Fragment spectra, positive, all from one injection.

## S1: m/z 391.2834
107.0839	39.4% [C8H11+]
133.0990	55.8% [C10H13+]
145.0996	40.5% [C11H13+]
147.1150	90.3% [C11H15+]
159.1148	57.5% [C12H15+]
161.1312	87.3% [C12H17+]
187.1450	37.5% [C14H19+]
201.1624	40.4% [C15H21+ (C9H18O4 lost)]
213.1617	57.5% [C16H21+ (C8H18O4 lost)]
215.1766	91.6% [C16H23+ (C8H16O4 lost)]
309.2562	74.5% [C23H33+ (CH6O4 lost)]
327.2664	75.2% [C23H35O+ (CH2O2 + H2O lost)]
337.2526	56.8%
355.2627	100.0%
-> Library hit: 12-Ketolithocholic acid; C24H38O4; [M+H]+; C12CC(=O)C3(C)C(C(C)CCC(=O)O)CCC3C1CCC1CC(O)CCC12C. Retention 5.4 min.

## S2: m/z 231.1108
117.0559	6.5%
118.0605	13.6%
130.0620	20.4%
143.0703	50.7%
144.0786	17.2% [C10H10N+ (C3H5NO2 lost)]
146.0588	13.0% [C9H8NO+ (C4H7NO lost)]
154.0624	13.5% [C11H8N+ (C2H7NO2 lost)]
157.0867	11.8%
158.0940	100.0% [C11H12N+ (C2H3NO2 lost)]
159.0960	11.2%
167.0710	6.6%
168.0781	28.1% [C12H10N+ (CH5NO2 lost)]
172.0736	7.5%
229.0846	11.3%
-> [M+H]+, C13H14N2O2, CC1NC(C(=O)O)Cc2c1[nH]c1ccccc21, Tetrahydroharman-3-carboxylic acid [level 2] Stereochemistry is not determined. Retention 1.6 min.

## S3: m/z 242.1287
91.0519	2.0%
115.0517	14.0% [C9H7+ (C4H14ClNO lost)]
116.0598	19.6%
117.0606	2.1%
127.0295	1.4%
132.0787	3.9%
133.0851	4.6%
143.0584	2.0%
151.0292	17.8%
153.0277	7.1%
155.0328	1.3%
168.0554	100.0% [C9H11ClN+ (C4H10O lost)]
169.0598	9.3%
170.0522	29.6%
-> Best structure, with high confidence: threo-Dihydrobupropion, CC(NC(C)(C)C)C(O)c1cccc(Cl)c1 (C13H20ClNO, [M+H]+). Confidence 0.92. Retention 3.5 min.
Structure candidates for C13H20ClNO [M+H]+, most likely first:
  threo-Dihydrobupropion, CC(NC(C)(C)C)C(O)c1cccc(Cl)c1, p=0.92
  other, p=0.08

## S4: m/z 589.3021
333.1802	12.6%
343.1628	72.5%
344.1662	12.4%
346.1921	22.5% [C15H28N3O6+]
348.2023	28.0% [C22H26N3O+]
406.2079	22.3%
421.2376	26.6%
462.2001	12.5%
463.2095	14.0%
464.2167	100.0%
465.2230	82.3% [C28H33O6+ (C5H8N4 lost)]
466.2313	46.1%
587.2849	16.8%
589.3093	26.9%
-> Likely formula C33H40N4O6 ([M+H]+, ion C33H41N4O6+). Confidence 0.94. Retention 4.2 min.
Structure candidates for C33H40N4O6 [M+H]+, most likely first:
  C=CC1=C(C)C(CC2=NC(=Cc3[nH]c(CC4NC(=O)C(C)=C4CC)c(C)c3CCC(=O)O)C(CCC(=O)O)=C2C)NC1=O, p=0.50
  other, p=0.50

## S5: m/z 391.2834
145.0990	68.4% [C11H13+]
147.1142	18.0% [C11H15+]
149.1301	25.5% [C11H17+]
159.1146	14.7% [C12H15+]
161.1300	14.1% [C12H17+]
199.1458	27.2% [C15H19+ (C9H20O4 lost)]
201.1617	19.3% [C15H21+ (C9H18O4 lost)]
213.1620	17.5% [C16H21+ (C8H18O4 lost)]
215.1773	21.6% [C16H23+ (C8H16O4 lost)]
227.1779	14.4% [C17H23+ (C7H16O4 lost)]
309.2560	100.0% [C23H33+ (CH6O4 lost)]
310.2595	26.3%
337.2505	21.0% [C24H33O+ (3 H2O lost)]
355.2617	48.4% [C24H35O2+ (2 H2O lost)]
-> C24H38O4, seen as [M+H]+. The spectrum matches 12-Ketolithocholic acid, CC(CCC(=O)O)C1CCC2C3CCC4CC(O)CCC4(C)C3CC(=O)C12C (MSI level 2). Retention 5.6 min.

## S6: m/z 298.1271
87.0292	10.4%
91.0523	11.9% [C7H7+]
103.0529	15.8% [C8H7+ (C6H13NO6 lost)]
120.0784	38.9% [C8H10N+ (C6H10O6 lost)]
130.0620	11.6%
131.0542	25.3%
132.0777	34.0% [C9H10N+ (C5H10O6 lost)]
144.0777	16.7% [C10H10N+ (C4H10O6 lost)]
156.0784	16.9% [C11H10N+ (C3H10O6 lost)]
162.0902	22.5% [C10H12NO+ (C4H8O5 lost)]
198.0883	19.0% [C13H12NO+ (CH8O5 lost)]
216.0995	13.6% [C13H14NO2+ (CH6O4 lost)]
234.1104	100.0% [C13H16NO3+ (CH2O2 + H2O lost)]
262.1057	21.5% [C14H16NO4+ (2 H2O lost)]
-> Likely formula C14H19NO6 ([M+H]+, ion C14H20NO6+). Confidence 0.98. Retention 0.6 min.
Structure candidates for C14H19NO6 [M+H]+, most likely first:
  O=C(O)C(Cc1ccccc1)NCC1(O)OCC(O)C1O, p=0.28
  O=CC(NC(Cc1ccccc1)C(=O)O)C(O)C(O)CO (in silico), p=0.05
  O=C(O)C(Cc1ccccc1)N=CC(O)C(O)C(O)CO (in silico), p=0.03
  other, p=0.64

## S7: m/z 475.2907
70.0632	18.1% [C4H8N+]
72.0778	3.6%
120.0783	44.7% [C8H10N+]
121.0815	5.0%
136.0758	8.3%
180.1035	3.8%
185.1641	3.6%
219.1475	12.0% [C13H19N2O+]
229.1534	100.0% [C11H21N2O3+]
230.1577	13.6%
291.2088	3.5%
439.2990	4.9%
457.3069	3.5%
472.2402	5.9%
-> Likely formula C25H38N4O5 ([M+H]+, ion C25H39N4O5+). Confidence 0.97. Retention 3.7 min.
Structure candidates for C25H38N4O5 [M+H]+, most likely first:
  CCC(C)C(NC(=O)C1CCCN1C(=O)C(Cc1ccccc1)NC(=O)C(N)C(C)C)C(=O)O (in silico), p=0.12
  CC(C)CC(NC(=O)C1CCCN1C(=O)C(Cc1ccccc1)NC(=O)C(N)C(C)C)C(=O)O (in silico), p=0.05
  other, p=0.83

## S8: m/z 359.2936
81.0685	24.4% [C6H9+]
93.0679	26.8% [C7H9+]
95.0835	53.0% [C7H11+]
107.0833	52.2% [C8H11+]
109.0992	42.7% [C8H13+]
121.0990	63.9% [C9H13+]
123.1143	21.4% [C9H15+]
133.0993	25.5% [C10H13+]
135.1147	100.0% [C10H15+]
147.1151	28.1% [C11H15+]
149.1304	82.3% [C11H17+]
161.1307	22.3% [C12H17+ (C12H22O2 lost)]
163.1458	43.7% [C12H19+ (C12H20O2 lost)]
359.2936	35.2% [C24H39O2+ precursor]
-> Ion formula C24H39O2+; adduct and structure open. Confidence 1.00. Retention 6.8 min.

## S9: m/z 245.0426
115.0519	9.6% [C9H7+ (C4H2O5 lost)]
117.0659	10.4%
145.0637	10.3% [C10H9O+ (C3O4 lost)]
155.0510	22.1%
173.0574	100.0% [C11H9O2+ (C2O3 lost)]
174.0600	12.7%
183.0409	10.7% [C12H7O2+ (CH2O3 lost)]
184.0513	13.5%
187.0378	6.8% [C11H7O3+ (C2H2O2 lost)]
199.0379	14.4% [C12H7O3+ (CH2O2 lost)]
200.0448	23.9%
201.0524	21.4% [C12H9O3+ (CO2 lost)]
227.0300	7.3% [C13H7O4+ (H2O lost)]
245.0411	21.7% [C13H9O5+ precursor]
-> Ion formula C13H9O5+; adduct and structure open. Confidence 1.00. Retention 3.6 min.

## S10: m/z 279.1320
70.0620	3.6%
84.0761	2.4%
91.0524	12.1% [C7H7+ (C7H12N2O4 lost)]
107.0484	2.3%
110.0680	4.2%
116.0691	20.1% [C5H10NO2+ (C9H9NO2 lost)]
118.0610	1.9%
119.0471	18.8% [C8H7O+ (C6H12N2O3 lost)]
120.0800	6.8%
136.0735	100.0% [C8H10NO+ (C6H9NO3 lost)]
137.0755	7.3%
195.1116	1.8%
215.0686	2.0%
-> Formula C14H18N2O4, ion [M+H]+. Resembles tyrosyl-proline (NC(Cc1ccc(O)cc1)C(=O)N1CCCC1C(=O)O) but not peak for peak; possibly an isomer. Retention 0.6 min.

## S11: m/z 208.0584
92.0474	1.2%
116.0483	13.0% [C8H6N+ (C2H4O4 lost)]
117.0509	2.1%
134.0578	14.3% [C8H8NO+ (C2H2O3 lost)]
135.0630	1.8%
144.0420	39.5% [C9H6NO+ (CH2O2 + H2O lost)]
145.0452	2.9%
148.0371	8.0% [C8H6NO2+ (C2H4O2 lost)]
162.0525	100.0% [C9H8NO2+ (CH2O2 lost)]
163.0538	4.9%
-> Likely formula C10H9NO4 ([M+H]+, ion C10H10NO4+). Confidence 1.00. Retention 1.4 min.
Structure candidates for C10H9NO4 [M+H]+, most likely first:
  2-(7-hydroxy-2-oxo-1,3-dihydroindol-3-yl)acetic acid, O=C(O)CC1C(=O)Nc2c(O)cccc21, p=0.14
  2-(6-hydroxy-2-oxo-1,3-dihydroindol-3-yl)acetic acid, O=C(O)CC1C(=O)Nc2cc(O)ccc21, p=0.05
  2-(5-hydroxy-2-oxo-1,3-dihydroindol-3-yl)acetic acid, O=C(O)CC1C(=O)Nc2ccc(O)cc21 (in silico), p=0.03
  other, p=0.78

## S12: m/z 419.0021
158.9942	10.2%
163.0158	13.3%
170.9941	11.4%
182.9950	30.8%
201.0054	14.9%
218.9696	14.0%
219.0150	11.3%
221.0166	96.2%
223.0141	18.6%
236.9813	9.5%
238.9821	100.0% [C6H10Cl2NaO4+ (C6H9ClO4 lost)]
240.9803	63.1%
290.9950	8.3%
419.0000	98.3% [C12H19Cl3NaO8+ precursor]
-> C12H19Cl3O8, [M+Na]+: Sucralose or an isomer (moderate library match). ClCC1OC(CCl)(OC2OC(CO)C(Cl)C(O)C2O)C(O)C1O. Retention 2.4 min.

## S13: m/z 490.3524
121.0620	7.4% [C8H9O+]
161.1300	18.8% [C12H17+]
165.0891	6.2% [C10H13O2+]
255.2087	18.2% [C19H27+]
273.2198	51.2% [C19H29O+]
274.2229	10.5%
383.2928	26.6% [C26H39O2+ (C3H9NO3 lost)]
384.2962	10.7%
412.3202	32.3% [C27H42NO2+ (C2H6O3 lost)]
413.3227	10.9%
430.3304	100.0% [C27H44NO3+ (C2H4O2 lost)]
431.3332	34.3%
472.3414	13.5%
490.3513	43.0% [C29H48NO5+ precursor]
-> Likely formula C29H47NO5 ([M+H]+, ion C29H48NO5+). Confidence 0.94. Retention 4.6 min.
Structure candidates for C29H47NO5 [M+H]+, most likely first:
  CC(=O)OC1CC(CO)CNC12OC1CC3C4CCC5CC(O)CCC5(C)C4CCC3(C)C1C2C (in silico), p=0.15
  CC(=O)OC1CCC2(C)C(CCC3C2CCC2(C)C3CC3OC4(NCC(CO)CC4O)C(C)C32)C1 (in silico), p=0.03
  other, p=0.82

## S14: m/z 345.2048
119.0839	29.6% [C9H11+]
123.0425	15.4% [C7H7O2+]
187.0729	26.2% [C12H11O2+ (C9H18O2 lost)]
193.1205	100.0% [C12H17O2+ (C9H12O2 lost)]
217.1185	32.5% [C14H17O2+ (C7H12O2 lost)]
229.1192	19.2% [C15H17O2+ (C6H12O2 lost)]
231.1364	30.8% [C15H19O2+ (C6H10O2 lost)]
243.1357	14.6%
257.1520	31.1% [C17H21O2+ (C4H8O2 lost)]
299.1984	87.7% [C20H27O2+ (CH2O2 lost)]
300.2032	21.7%
327.1941	61.0% [C21H27O3+ (H2O lost)]
328.1985	13.4%
345.2031	20.9% [C21H29O4+ precursor]
-> Formula C21H28O4, ion [M+H]+. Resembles 11-Nor-9-carboxy-.DELTA.9-THC (CCCCCc1cc(O)c2c(c1)OC(C)(C)C1CCC(C(=O)O)=CC21) but not peak for peak; possibly an isomer. Retention 6.5 min.

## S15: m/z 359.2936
81.0680	26.5% [C6H9+]
93.0679	26.5% [C7H9+]
95.0831	47.6% [C7H11+]
107.0837	59.8% [C8H11+]
109.0991	53.1% [C8H13+]
121.0990	60.5% [C9H13+]
133.0985	26.8% [C10H13+]
135.1149	100.0% [C10H15+]
147.1155	21.5% [C11H15+]
149.1300	75.3% [C11H17+]
161.1301	17.9% [C12H17+ (C12H22O2 lost)]
163.1463	35.7% [C12H19+ (C12H20O2 lost)]
195.1361	23.5% [C12H19O2+ (C12H20 lost)]
359.2930	35.5% [C24H39O2+ precursor]
-> Ion formula C24H39O2+; adduct and structure open. Likely class: Steroids and steroid derivatives. Confidence 1.00. Retention 6.9 min.

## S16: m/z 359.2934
81.0678	30.5% [C6H9+]
95.0838	41.7% [C7H11+]
107.0833	50.9% [C8H11+]
109.0988	48.7% [C8H13+]
121.0991	67.5% [C9H13+]
123.1138	21.8%
133.0988	32.3% [C10H13+]
135.1148	97.7% [C10H15+]
147.1146	22.8% [C11H15+]
149.1304	100.0% [C11H17+]
163.1462	50.0% [C12H19+ (C12H20O2 lost)]
181.1204	19.7% [C11H17O2+ (C13H22 lost)]
195.1351	20.8% [C12H19O2+ (C12H20 lost)]
359.2941	41.4% [C24H39O2+ precursor]
-> Ion formula C24H39O2+; adduct and structure open. Confidence 1.00. Retention 6.8 min.

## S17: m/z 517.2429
95.0471	33.4% [C6H7O+]
145.0628	25.8% [C10H9O+]
159.0787	25.3% [C11H11O+]
173.0946	28.9% [C12H13O+]
185.0934	100.0% [C13H13O+]
199.1092	42.4% [C14H15O+]
223.1097	32.0% [C16H15O+]
237.1251	43.9% [C17H17O+]
245.1154	45.3% [C15H17O3+]
249.1231	24.7% [C18H17O+]
283.1309	24.9% [C18H19O3+]
333.1829	24.7% [C23H25O2+ (C5H12O7 lost)]
351.1944	38.6%
379.1893	25.7%
-> Likely formula C28H36O9 ([M+H]+, ion C28H37O9+). Confidence 0.95. Retention 4.8 min.

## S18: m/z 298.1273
87.0292	9.7%
91.0513	13.5%
103.0515	12.1% [C8H7+ (C6H13NO6 lost)]
120.0783	44.2% [C8H10N+ (C6H10O6 lost)]
130.0627	18.5% [C9H8N+ (C5H12O6 lost)]
131.0561	13.1%
132.0790	39.8% [C9H10N+ (C5H10O6 lost)]
144.0768	24.4%
156.0779	19.7% [C11H10N+ (C3H10O6 lost)]
162.0879	11.7% [C10H12NO+ (C4H8O5 lost)]
216.1022	12.3%
234.1102	100.0% [C13H16NO3+ (CH2O2 + H2O lost)]
262.1053	33.7% [C14H16NO4+ (2 H2O lost)]
280.1154	9.1% [C14H18NO5+ (H2O lost)]
-> Likely formula C14H19NO6 ([M+H]+, ion C14H20NO6+). Confidence 0.97. Retention 0.6 min.
Structure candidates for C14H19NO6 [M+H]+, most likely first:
  O=C(O)C(Cc1ccccc1)NCC1(O)OCC(O)C1O, p=0.28
  O=CC(NC(Cc1ccccc1)C(=O)O)C(O)C(O)CO (in silico), p=0.05
  O=C(O)C(Cc1ccccc1)N=CC(O)C(O)C(O)CO (in silico), p=0.03
  other, p=0.64

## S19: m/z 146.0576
75.0199	3.9%
91.0518	21.7% [C7H7+ (C2HNO lost)]
101.0359	3.5%
110.0341	3.4%
117.0526	8.5%
128.0469	100.0% [C9H6N+ (H2O lost)]
129.0454	17.6%
146.0577	9.7% [C9H8NO+ precursor]
-> Ion formula C9H8NO+; adduct and structure open. Confidence 0.92. Retention 2.4 min.

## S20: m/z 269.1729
93.0678	43.9% [C7H9+ (C8H16O4 lost)]
95.0834	49.5% [C7H11+ (C8H14O4 lost)]
105.0672	56.3% [C8H9+ (C7H16O4 lost)]
107.0831	48.5% [C8H11+ (C7H14O4 lost)]
109.0984	37.4% [C8H13+ (C7H12O4 lost)]
119.0827	40.9% [C9H11+ (C6H14O4 lost)]
133.0993	100.0% [C10H13+ (C5H12O4 lost)]
135.0776	53.7% [C9H11O+ (C6H14O3 lost)]
147.1148	38.4% [C11H15+ (C4H10O4 lost)]
159.1160	36.4% [C12H15+ (C3H10O4 lost)]
163.1455	36.4% [C12H19+ (C3H6O4 lost)]
173.1297	54.6% [C13H17+ (C2H8O4 lost)]
175.1093	36.3% [C12H15O+ (C3H10O3 lost)]
179.1052	65.5% [C11H15O2+ (C4H10O2 lost)]
-> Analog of artemisinin (CC1CCC2C(C)C(=O)OC3OC4(C)CCC1C32OO4); mass difference -13.9793, +H2 -O. Formula C15H24O4, [M+H]+. The link is tentative. Retention 2.6 min.

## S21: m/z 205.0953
115.0518	13.5% [C9H7+ (C2H6N2O2 lost)]
117.0554	11.1%
118.0627	88.8% [C8H8N+ (C3H5NO2 lost)]
119.0648	5.6%
130.0625	16.2% [C9H8N+ indolylmethyl (quinolinium)]
132.0784	26.2% [C9H10N+ (C2H3NO2 lost)]
142.0634	18.3% [C10H8N+ (CH5NO2 lost)]
143.0708	42.4%
144.0782	42.5% [C10H10N+ (CH3NO2 lost)]
146.0576	100.0% [C9H8NO+ (C2H5NO lost)]
147.0609	5.6%
159.0887	18.6% [C10H11N2+ tryptophan immonium]
170.0580	12.7% [C11H8NO+ (H2O + NH3 lost)]
188.0692	14.8% [C11H10NO2+ (NH3 lost)]
-> [M+H]+, C11H12N2O2, NC(Cc1c[nH]c2ccccc12)C(=O)O, Tryptophan [level 2] No standard was run, so an isomer is possible. Retention 0.8 min.

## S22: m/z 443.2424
95.0470	100.0% [C6H7O+]
99.0428	29.4% [C5H7O2+]
119.0835	26.7% [C9H11+]
145.0640	30.9% [C10H9O+]
171.0780	31.3% [C12H11O+]
173.0948	33.5% [C12H13O+]
209.0946	26.3% [C15H13O+]
211.1100	30.5% [C15H15O+]
229.0868	30.7%
237.1243	33.2% [C17H17O+]
361.2130	25.9% [C25H29O2+ (CH6O4 lost)]
389.2095	46.6% [C26H29O3+ (3 H2O lost)]
407.2226	28.6%
443.2415	33.6% [C26H35O6+ precursor]
-> Ion formula C26H35O6+; adduct and structure open. Confidence 0.94. Retention 5.1 min.

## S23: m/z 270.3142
158.1885	3.4% [C10H24N+ (C8H16 lost)]
184.2028	4.8% [C12H26N+ (C6H14 lost)]
186.2191	58.3% [C12H28N+ (C6H12 lost)]
187.2214	5.2%
270.3134	100.0% [C18H40N+ precursor]
-> Ion formula C18H40N+; adduct and structure open. Confidence 1.00. Retention 5.8 min.

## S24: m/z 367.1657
156.0784	3.0% [C11H10N+]
182.0822	3.9%
192.0658	3.1%
195.0896	6.6% [C13H11N2+ (C9H8N4 lost)]
196.0945	1.7%
197.1052	4.4% [C13H13N2+ (C9H6N4 lost)]
207.0893	7.2% [C14H11N2+ (C8H8N4 lost)]
208.0937	1.6%
224.1164	16.1% [C14H14N3+ (C8H5N3 lost)]
225.1192	2.3%
249.1113	1.6% [C15H13N4+ (C7H6N2 lost)]
350.1391	3.9% [C22H16N5+ (NH3 lost)]
351.1403	1.7%
367.1652	100.0% [C22H19N6+ precursor]
-> Rilpivirine, C22H18N6, [M+H]+, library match (level 2). SMILES Cc1cc(C=CC#N)cc(C)c1Nc1ccnc(Nc2ccc(C#N)cc2)n1. Retention 4.4 min.

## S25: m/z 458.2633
107.0472	16.7% [C7H7O+]
123.0416	11.5% [C7H7O2+]
165.0531	11.7% [C9H9O3+]
205.1303	15.6% [C12H17N2O+]
206.1151	94.2% [C12H16NO2+]
207.1185	13.7%
221.1259	22.2% [C12H17N2O2+]
222.1101	100.0% [C12H16NO3+]
223.1135	10.7%
236.1268	11.0% [C13H18NO3+]
277.1886	10.8% [C16H25N2O2+ (C9H11NO3 lost)]
293.1855	12.1% [C21H25O+ (C4H11N3O4 lost)]
441.2390	13.0%
458.2640	46.7% [C25H36N3O5+ precursor]
-> Likely formula C25H35N3O5 ([M+H]+, ion C25H36N3O5+). Confidence 0.96. Retention 2.9 min.

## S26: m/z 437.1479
153.0672	8.4%
178.0748	12.5%
179.0798	4.2%
180.0786	40.0% [C13H10N+]
181.0805	4.8%
190.0630	32.3% [C14H8N+]
191.0688	8.0%
192.0674	10.4%
203.0560	4.0%
205.0741	4.3%
206.0814	21.8%
207.0893	100.0%
208.0924	17.6%
235.0959	23.9%
-> C22H21ClN6O2, seen as [M+H]+. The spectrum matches Losartan carboxylic acid, CCCCc1nc(Cl)c(C(=O)O)n1Cc1ccc(-c2ccccc2-c2nn[nH]n2)cc1 (MSI level 2). Regioisomers cannot be ruled out by MS2. Retention 5.1 min.

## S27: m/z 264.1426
86.0940	6.7% [C5H12N+ (C6H10O6 lost)]
87.0296	13.2%
98.0941	7.5% [C6H12N+ (C5H10O6 lost)]
120.0780	4.1% [C8H10N+ (C3H12O6 lost)]
126.0527	5.0% [C6H8NO2+ (C5H14O4 lost)]
128.1045	11.3% [C7H14NO+ (C4H8O5 lost)]
131.0551	24.5%
144.0628	5.1% [C6H10NO3+ (C5H12O3 lost)]
182.1150	23.7% [C10H16NO2+ (CH6O4 lost)]
200.1256	100.0% [C10H18NO3+ (CH2O2 + H2O lost)]
201.1291	8.7%
218.1369	3.4%
228.1206	18.6% [C11H18NO4+ (2 H2O lost)]
246.1308	8.3% [C11H20NO5+ (H2O lost)]
-> Likely formula C11H21NO6 ([M+H]+, ion C11H22NO6+). Confidence 0.98. Retention 0.4 min.
Structure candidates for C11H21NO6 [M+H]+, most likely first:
  CC(C)CC(NCC(=O)C(O)C(O)CO)C(=O)O, p=0.19
  CC(C)CC(NCC1(O)OCC(O)C1O)C(=O)O (in silico), p=0.16
  other, p=0.65

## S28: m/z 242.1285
115.0516	15.1% [C9H7+ (C4H14ClNO lost)]
116.0593	17.8%
117.0558	1.4%
131.0713	1.7%
132.0782	7.1% [C9H10N+ (C4H11ClO lost)]
133.0859	7.3%
151.0282	14.7%
152.0324	1.4%
153.0278	6.8%
168.0553	100.0% [C9H11ClN+ (C4H10O lost)]
169.0587	9.6%
170.0516	23.2%
172.0836	2.8%
198.0649	4.5% [C10H13ClNO+ (C3H8 lost)]
-> Best structure, with high confidence: threo-Dihydrobupropion, CC(NC(C)(C)C)C(O)c1cccc(Cl)c1 (C13H20ClNO, [M+H]+). Confidence 0.96. Retention 3.4 min.
Structure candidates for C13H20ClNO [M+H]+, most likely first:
  threo-Dihydrobupropion, CC(NC(C)(C)C)C(O)c1cccc(Cl)c1, p=0.96
  other, p=0.04

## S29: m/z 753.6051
135.1146	7.3% [C10H15+]
149.1304	11.7% [C11H17+]
163.1460	9.3% [C12H19+]
177.1615	7.5% [C13H21+]
195.1359	10.3% [C12H19O2+]
209.1519	6.6% [C13H21O2+]
245.2244	4.3% [C18H29+]
249.1835	8.8% [C16H25O2+]
263.1991	7.3% [C17H27O2+]
323.2720	11.5% [C24H35+]
341.2827	18.2% [C24H37O+]
342.2859	4.8%
359.2933	100.0% [C24H39O2+]
360.2969	28.8%
-> Ion formula C48H81O6+; adduct and structure open. Confidence 1.00. Retention 6.8 min.

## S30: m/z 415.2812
109.0989	7.0%
121.0984	7.9%
133.0986	12.4%
135.1147	12.1% [C10H15+]
147.1142	12.2%
149.1302	13.0% [C11H17+]
201.1617	12.4% [C15H21+]
215.1778	12.5% [C16H23+]
261.1821	10.2% [C17H25O2+ (C7H15NaO2 lost)]
275.1997	8.1% [C18H27O2+ (C6H13NaO2 lost)]
357.2776	60.6% [C24H37O2+ (H3NaO2 lost)]
358.2816	16.5%
397.2704	11.1% [C24H38NaO3+ (H2O lost)]
415.2813	100.0% [C24H40NaO4+ precursor]
-> Putatively ChenoDeoxyCholic acid (C24H40O4, [M+Na]+): CC(CCC(=O)O)C1CCC2C3C(O)CC4CC(O)CCC4(C)C3CCC12C Could also be Isodeoxycholic acid (CC(CCC(=O)O)C1CCC2C3C(O)CC4CCCCC4(C)C3CC(O)C12C). Retention 5.5 min.

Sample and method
Source: Homo sapiens
MS platform: maXis
Preparation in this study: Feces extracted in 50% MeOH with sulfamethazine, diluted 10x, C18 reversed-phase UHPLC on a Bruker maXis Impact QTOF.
Method: C18 RP-UHPLC, Bruker maXis Impact
Clinical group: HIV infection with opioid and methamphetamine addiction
Treatment: no buffer
Extract: 50% methanol
Material: feces
Data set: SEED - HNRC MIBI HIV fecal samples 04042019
